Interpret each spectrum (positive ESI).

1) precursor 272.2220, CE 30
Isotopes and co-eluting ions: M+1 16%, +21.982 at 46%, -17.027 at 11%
56.0503 3
57.0707 16 C4H9+
58.0659 2
71.0862 3
85.0654 54 C5H9O+ loss of C10H21NO2
86.0606 3
87.0684 3
95.0860 2
100.0761 100 C5H10NO+ loss of C10H20O2
102.1282 4
104.0710 6 C4H10NO2+ loss of C11H20O
109.1015 7 C8H13+ loss of C7H17NO3
111.0444 5 C6H7O2+ loss of C9H23NO
135.1169 9 C10H15+ loss of C5H15NO3
167.1067 5
191.1794 17 C14H23+ loss of CH7NO3
209.1900 80 C14H25O+ loss of CH5NO2
226.1801 3
237.1849 3
254.2478 13
255.1954 11 C15H27O3+ loss of NH3
The ion is C15H30NO3+. It comes off at 145 s.

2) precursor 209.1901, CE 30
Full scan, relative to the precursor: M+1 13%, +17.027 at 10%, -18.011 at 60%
57.0707 29 C4H9+ loss of C10H16O
59.0500 5 C3H7O+ loss of C11H18
69.0706 4 C5H9+ loss of C9H16O
81.0705 3 C6H9+ loss of C8H16O
83.0862 8 C6H11+ loss of C8H14O
85.0654 43 C5H9O+ loss of C9H16
85.1018 4 C6H13+ loss of C8H12O
95.0861 21 C7H11+ loss of C7H14O
97.0653 3 C6H9O+ loss of C8H16
107.0859 6 C8H11+ loss of C6H14O
109.1016 14 C8H13+ loss of C6H12O
111.0808 4 C7H11O+ loss of C7H14
121.1014 6 C9H13+ loss of C5H12O
123.1170 3 C9H15+ loss of C5H10O
125.0963 17 C8H13O+ loss of C6H12
135.1169 18 C10H15+ loss of C4H10O
139.1118 4 C9H15O+ loss of C5H10
151.1482 4 C11H19+ loss of C3H6O
153.1274 31 C10H17O+ loss of C4H8
167.1431 6 C11H19O+ loss of C3H6
191.1795 8 C14H23+ loss of H2O
209.1901 100 precursor
The ion is C14H25O+. It comes off at 145 s.

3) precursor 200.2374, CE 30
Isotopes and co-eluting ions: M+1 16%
57.0707 5 C4H9+ loss of C9H21N
71.0863 3 C5H11+ loss of C8H19N
85.1018 2 C6H13+ loss of C7H17N
95.0860 1
200.2373 100 precursor
The ion is C13H30N+. It comes off at 145 s.

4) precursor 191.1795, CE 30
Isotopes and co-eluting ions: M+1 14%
55.0551 5 C4H7+ loss of C10H16
57.0707 5 C4H9+ loss of C10H14
59.0500 2
69.0706 9 C5H9+ loss of C9H14
79.0549 3
83.0862 18 C6H11+ loss of C8H12
91.0548 3
93.0704 19 C7H9+ loss of C7H14
95.0860 5 C7H11+ loss of C7H12
97.1017 3
105.0703 3
107.0859 34 C8H11+ loss of C6H12
109.1015 6 C8H13+ loss of C6H10
119.0858 11 C9H11+ loss of C5H12
121.1014 28 C9H13+ loss of C5H10
133.1014 2
135.1169 100 C10H15+ loss of C4H8
149.1325 10 C11H17+ loss of C3H6
191.1794 35 precursor
The ion is C14H23+. It comes off at 148 s.

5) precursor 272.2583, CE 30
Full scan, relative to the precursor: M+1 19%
56.0503 1
57.0707 3 C4H9+
85.0654 5 C5H9O+ loss of C11H25NO
86.0606 1
87.0684 1
100.0761 45 C5H10NO+ loss of C11H24O
104.0710 3 C4H10NO2+ loss of C12H24
191.1794 1
209.1900 7 C14H25O+ loss of C2H9NO
254.2477 5 C16H32NO+ loss of H2O
255.1954 1
272.2582 100 precursor
The ion is C16H34NO2+. It comes off at 148 s.

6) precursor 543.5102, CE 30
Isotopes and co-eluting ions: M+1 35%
68.9184 3
100.0760 6 C5H10NO+
272.2583 100 C16H34NO2+
Ion formula probably C32H67N2O4+. It comes off at 148 s.

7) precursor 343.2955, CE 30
60.0816 3
74.0972 4
81.0706 4
85.0654 2
88.1127 5 C5H14N+
95.0861 3
97.0653 3
99.0809 3
102.1282 6 C6H16N+
105.0339 65 C7H5O+
109.1015 3
125.0964 8 C8H13O+
163.0754 100 C10H11O2+ loss of C9H28N2O
164.0790 3
240.2322 66 C15H30NO+ loss of C4H9NO2
275.2010 4
293.2110 4
327.0782 2
The ion is C19H39N2O3+. It comes off at 150 s.

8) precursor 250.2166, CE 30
57.0708 5 C4H9+ loss of C12H19NO
69.0707 3
83.0861 6 C6H11+ loss of C10H17NO
85.1017 3
93.0704 3
95.0860 5 C7H11+ loss of C9H17NO
101.0602 6
107.0859 8 C8H11+ loss of C8H17NO
121.1014 7 C9H13+ loss of C7H15NO
124.0759 4
135.1169 34 C10H15+ loss of C6H13NO
138.0914 36 C8H12NO+ loss of C8H16
149.0234 4
149.1326 6 C11H17+ loss of C5H11NO
152.1435 8 C10H18N+ loss of C6H10O
166.1591 3
169.0859 6
191.1795 24 C14H23+ loss of C2H5NO
194.1541 6 C12H20NO+ loss of C4H8
208.2060 100 C14H26N+ loss of C2H2O
209.1900 7 C14H25O+ loss of C2H3N
250.2165 36 precursor
The ion is C16H28NO+. It comes off at 150 s.

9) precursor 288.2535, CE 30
57.0707 7 C4H9+
60.0816 11
70.0659 8
74.0971 6
83.0862 5 C6H11+
85.1018 7 C6H13+
88.0763 100
88.1127 6
90.9772 5
95.0861 11 C7H11+ loss of C9H23NO3
97.0653 10 C6H9O+ loss of C10H25NO2
99.0446 8 C5H7O2+ loss of C11H27NO
102.1282 37
106.0867 35
109.1016 6 C8H13+ loss of C8H21NO3
111.0809 7 C7H11O+ loss of C9H23NO2
113.0600 5 C6H9O2+ loss of C10H25NO
123.0807 6 C8H11O+ loss of C8H23NO2
135.1169 10 C10H15+ loss of C6H19NO3
227.2006 35 C14H27O2+ loss of C2H7NO
270.2791 4
288.2555 16 precursor
The ion is C16H34NO3+. It comes off at 152 s.

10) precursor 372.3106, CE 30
57.0707 5 C4H9+
60.0816 23
74.0972 100
85.0290 4
85.1018 9 C6H13+
88.1127 36
102.1282 85
109.1016 5 C8H13+
183.0918 5
211.0869 8
253.1337 4
The ion is C21H42NO4+. It comes off at 152 s.

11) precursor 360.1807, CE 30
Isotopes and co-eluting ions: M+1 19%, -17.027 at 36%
60.0816 10
74.0971 4
88.1127 8
102.1282 10
105.0339 27 C7H5O+
163.0754 100 C10H11O2+ loss of C10H15NO3
The ion is C20H26NO5+. Class: Benzene and substituted derivatives. It comes off at 152 s.

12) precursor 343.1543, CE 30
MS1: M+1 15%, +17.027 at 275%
105.0339 60 C7H5O+
125.0964 2
163.0754 100 C10H11O2+ loss of C10H12O3
240.2323 8
The ion is C20H23O5+. Class: Benzene and substituted derivatives. It comes off at 153 s.

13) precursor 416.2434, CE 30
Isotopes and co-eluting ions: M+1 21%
57.0707 5 C4H9+
60.0816 9 C3H10N+
74.0972 100 C4H12N+
85.1019 5 C6H13+
88.1127 13 C5H14N+
102.1282 43 C6H16N+
113.0600 2
127.1121 3
Formula only (level 4): ion C24H34NO5+; adduct uncertain. It comes off at 155 s.

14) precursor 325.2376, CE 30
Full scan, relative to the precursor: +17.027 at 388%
57.0707 22 C4H9+
69.0707 26 C5H9+
81.0706 39 C6H9+
85.0654 35 C5H9O+
93.0704 25 C7H9+
95.0860 53 C7H11+
99.0445 30 C5H7O2+
107.0859 24 C8H11+
109.1016 36 C8H13+
119.0858 28 C9H11+
121.1014 34 C9H13+
123.0807 35 C8H11O+
125.0963 41 C8H13O+
133.1014 28 C10H13+ loss of C9H20O4
135.1170 22 C10H15+ loss of C9H18O4
137.0962 100 C9H13O+ loss of C10H20O3
141.0912 55 C8H13O2+ loss of C11H20O2
151.1119 32 C10H15O+ loss of C9H18O3
155.1067 33 C9H15O2+ loss of C10H18O2
173.1328 23 C13H17+ loss of C6H16O4
275.2006 76 C18H27O2+ loss of CH6O2
293.2112 70 C18H29O3+ loss of CH4O
The ion is C19H33O4+. It comes off at 157 s.

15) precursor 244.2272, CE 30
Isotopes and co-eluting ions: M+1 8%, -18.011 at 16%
57.0707 27 C4H9+ loss of C10H21NO2
59.0500 19 C3H7O+ loss of C11H23NO
62.0609 23
69.0706 22 C5H9+ loss of C9H21NO2
71.0863 11 C5H11+ loss of C9H19NO2
83.0862 30 C6H11+ loss of C8H19NO2
93.0705 16 C7H9+ loss of C7H21NO2
95.0861 100 C7H11+ loss of C7H19NO2
97.0653 32 C6H9O+ loss of C8H21NO
107.0860 30 C8H11+ loss of C6H19NO2
109.1016 64 C8H13+ loss of C6H17NO2
121.1015 38 C9H13+ loss of C5H17NO2
123.0807 19 C8H11O+ loss of C6H19NO
125.0964 15 C8H13O+ loss of C6H17NO
135.1170 100
139.1119 11
149.0963 10
149.1326 12 C11H17+ loss of C3H13NO2
153.1275 48
167.1068 34
169.0860 25
226.2166 40 C14H28NO+ loss of H2O
The ion is C14H30NO2+. It comes off at 159 s.

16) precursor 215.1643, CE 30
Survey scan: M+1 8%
57.0344 4
59.0500 5 C3H7O+ loss of C9H16O2
67.0550 34 C5H7+ loss of C7H16O3
69.0343 3
69.0707 2
71.0499 4
81.0705 4
83.0862 4
85.0655 11 C5H9O+ loss of C7H14O2
91.0548 4 C7H7+ loss of C5H16O3
93.0705 5 C7H9+ loss of C5H14O3
95.0861 18 C7H11+ loss of C5H12O3
97.0653 6 C6H9O+ loss of C6H14O2
99.0446 4
109.1016 100 C8H13+ loss of C4H10O3
111.0808 4
119.0859 18 C9H11+ loss of C3H12O3
123.0807 7
137.0962 22 C9H13O+ loss of C3H10O2
155.1068 13 C9H15O2+ loss of C3H8O
173.1174 35 C9H17O3+ loss of C3H6
C12H23O3+; most likely C12H22O3 as [M+H]+. No structure assigned. It comes off at 160 s.

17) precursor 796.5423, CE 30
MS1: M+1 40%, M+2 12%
57.0708 45 C4H9+
73.0655 3
87.0447 24 C4H7O2+
89.0603 100 C4H9O2+
107.0708 3
117.0913 2
121.0651 13 C8H9O+
131.0705 6 C6H11O3+
133.0861 52 C6H13O3+
147.0805 9 C10H11O+
149.0961 4 C10H13O+
163.1119 3
165.0911 9 C10H13O2+
175.0965 2
177.1123 8 C8H17O4+
191.1067 3
209.1172 2
233.1901 22 C16H25O+
259.2059 2
277.2163 26 C18H29O2+
C40H78NO14+; most likely C40H74O14 as [M+NH4]+. No structure assigned. Class: Benzene and substituted derivatives. It comes off at 164 s.
Structure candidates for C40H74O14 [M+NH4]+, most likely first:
  Triton X-100.13, CC(C)(C)CC(C)(C)c1ccc(OCCOCCOCCOCCOCCOCCOCCOCCOCCOCCOCCOCCOCCO)cc1, p=48%
  CCCCCCCCc1ccc(OCCOCCOCCOCCOCCOCCOCCOCCOCCOCCOCCOCCOCCO)cc1, p=15%
  none of these, p=37%

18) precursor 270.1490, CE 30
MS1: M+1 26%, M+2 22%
91.0548 100 C7H7+ loss of C10H13NO2
119.0859 5 C9H11+ loss of C8H9NO2
120.0811 5 C8H10N+ loss of C9H10O2
164.0707 19 C9H10NO2+ loss of C8H10
192.1020 15 C11H14NO2+ loss of C6H6
270.1488 4 precursor
C17H20NO2+; most likely C17H19NO2 as [M+H]+. No structure assigned. It comes off at 164 s.

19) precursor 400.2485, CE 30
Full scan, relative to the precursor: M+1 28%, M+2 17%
60.0816 8 C3H10N+
71.0863 5 C5H11+
74.0972 12 C4H12N+
85.1019 5 C6H13+
88.1127 100 C5H14N+
102.1282 60 C6H16N+
Formula only (level 4): ion C24H34NO4+; adduct uncertain. It comes off at 164 s.

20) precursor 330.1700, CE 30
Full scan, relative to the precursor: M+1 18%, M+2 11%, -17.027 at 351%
57.0707 3
60.0816 39
74.0972 29
85.1019 5 C6H13+
88.1127 28
91.0548 100 C7H7+
95.0861 3
97.0653 3
98.9847 21
99.0445 3
102.1282 59
111.0446 2
113.0601 2
123.0809 5 C8H11O+
125.0599 2
137.0961 2
149.0235 40 C8H5O3+ loss of C11H19NO
169.0861 3
214.0268 3
238.2531 5
The ion is C19H24NO4+. Class: Benzene and substituted derivatives. It comes off at 164 s.

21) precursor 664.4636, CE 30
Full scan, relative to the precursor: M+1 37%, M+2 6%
57.0707 43 C4H9+
73.0655 2
87.0447 18 C4H7O2+
89.0603 100 C4H9O2+
107.0707 3
121.0650 16 C8H9O+
131.0704 5 C6H11O3+
133.0860 56 C6H13O3+
147.0805 9 C10H11O+
149.0962 4 C10H13O+
165.0911 12 C10H13O2+
177.1122 10 C8H17O4+
191.1067 3
209.1173 3
233.1900 26 C16H25O+
259.2056 3
277.2162 30 C18H29O2+
C34H66NO11+; most likely C34H62O11 as [M+NH4]+. No structure assigned. It comes off at 166 s.
Structure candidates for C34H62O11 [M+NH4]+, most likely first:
  Oxtoxynol-10, CC(C)(C)CC(C)(C)c1ccc(OCCOCCOCCOCCOCCOCCOCCOCCOCCOCCO)cc1, p=48%
  CCCCCCCCc1ccc(OCCOCCOCCOCCOCCOCCOCCOCCOCCOCCO)cc1, p=10%
  none of these, p=42%

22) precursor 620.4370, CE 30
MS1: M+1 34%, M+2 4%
57.0707 45 C4H9+
87.0447 15 C4H7O2+
89.0603 100 C4H9O2+
102.1282 4
107.0707 3
121.0651 18 C8H9O+
131.0704 4 C6H11O3+
133.0861 57 C6H13O3+
147.0805 10 C10H11O+
149.0962 3
163.1119 2
165.0911 16 C10H13O2+
177.1122 9 C8H17O4+
191.1067 3
209.1172 5 C12H17O3+
233.1900 26 C16H25O+
277.2162 31 C18H29O2+
C32H62NO10+; most likely C32H58O10 as [M+NH4]+. No structure assigned. It comes off at 166 s.
Structure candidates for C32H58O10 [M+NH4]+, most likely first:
  Igepal CA, CC(C)(C)CC(C)(C)c1ccc(OCCOCCOCCOCCOCCOCCOCCOCCOCCO)cc1, p=48%
  CCCCCCCCc1ccc(OCCOCCOCCOCCOCCOCCOCCOCCOCCO)cc1, p=10%
  none of these, p=42%

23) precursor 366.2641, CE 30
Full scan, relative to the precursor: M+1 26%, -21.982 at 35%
60.0816 2
71.0863 4 C5H11+
88.1127 100 C5H14N+
Ion formula probably C21H36NO4+. It comes off at 169 s.

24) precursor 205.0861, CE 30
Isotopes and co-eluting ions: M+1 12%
57.0707 9 C4H9+ loss of C8H4O3
149.0234 100 C8H5O3+ loss of C4H8
The ion is C12H13O3+. May be an in-source fragment. It comes off at 171 s.

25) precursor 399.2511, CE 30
55.0551 33 C4H7+
57.0707 100 C4H9+
59.0500 8 C3H7O+
83.0862 50 C6H11+
88.1127 3
89.0604 3 C4H9O2+
98.9847 18 H4O4P+
101.0966 84 C6H13O+
102.1283 4
125.0002 6 C2H6O4P+
143.0105 23 C2H8O5P+
199.0731 67 C6H16O5P+
299.1619 6 C12H28O6P+ loss of C6H12O
Tri(butoxyethyl)phosphate, C18H39O7P, [M+H]+, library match (level 2). SMILES CCCCOCCOP(=O)(OCCOCCCC)OCCOCCCC. Class: Organic phosphoric acids and derivatives. It comes off at 172 s.

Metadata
Organism or sample type: Homo sapiens
MS platform: Thermo Q Exactive Orbitrap
Extract: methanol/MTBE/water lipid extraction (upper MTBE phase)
Strain: MiaPaCa-2
Material: pancreatic cancer cells
Sample: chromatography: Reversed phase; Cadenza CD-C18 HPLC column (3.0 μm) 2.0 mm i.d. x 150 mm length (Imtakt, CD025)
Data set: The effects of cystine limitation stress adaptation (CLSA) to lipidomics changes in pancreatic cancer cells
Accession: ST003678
